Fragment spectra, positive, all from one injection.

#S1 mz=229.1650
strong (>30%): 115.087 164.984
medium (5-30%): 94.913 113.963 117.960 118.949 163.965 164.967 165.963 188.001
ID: Ion formula C10H21N4O2+; adduct and structure open. Confidence 0.99. Eluted at 7.5 min.
Peaks:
- 115.087 = C5H11N2O+

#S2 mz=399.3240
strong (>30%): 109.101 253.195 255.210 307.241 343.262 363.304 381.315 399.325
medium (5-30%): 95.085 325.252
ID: Ion formula C27H43O2+; adduct and structure open. Likely class: Steroids and steroid derivatives. Confidence 1.00. Eluted at 7.5 min.
Peaks:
- 95.085 = C7H11+
- 109.101 = C8H13+
- 253.195 = C19H25+
- 255.210 = C19H27+
- 325.252 = C23H33O+ loss of C4H10O
- 343.262 = C23H35O2+ loss of C4H8
- 363.304 = C27H39+ loss of 2 H2O
- 381.315 = C27H41O+ loss of H2O
- 399.325 = C27H43O2+ precursor

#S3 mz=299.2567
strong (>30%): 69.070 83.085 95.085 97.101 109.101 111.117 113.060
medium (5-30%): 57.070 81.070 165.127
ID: Ion formula C18H35O3+; adduct and structure open. Confidence 1.00. Eluted at 7.6 min.
Peaks:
- 57.070 = C4H9+
- 69.070 = C5H9+
- 81.070 = C6H9+
- 83.085 = C6H11+
- 95.085 = C7H11+
- 97.101 = C7H13+
- 109.101 = C8H13+
- 111.117 = C8H15+
- 113.060 = C6H9O2+

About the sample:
Sample origin: Felis chaus
Mass spectrometer: Q Exactive
Study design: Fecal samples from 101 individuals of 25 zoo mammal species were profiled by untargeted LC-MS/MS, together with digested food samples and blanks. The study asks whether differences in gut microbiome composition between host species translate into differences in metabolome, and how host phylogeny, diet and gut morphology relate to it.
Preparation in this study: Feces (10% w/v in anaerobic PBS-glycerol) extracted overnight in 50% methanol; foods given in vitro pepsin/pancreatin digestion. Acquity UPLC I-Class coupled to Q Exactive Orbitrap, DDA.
Material: feces
Method: LC-MS/MS, Q Exactive, DDA
Extract: 50% methanol
Title: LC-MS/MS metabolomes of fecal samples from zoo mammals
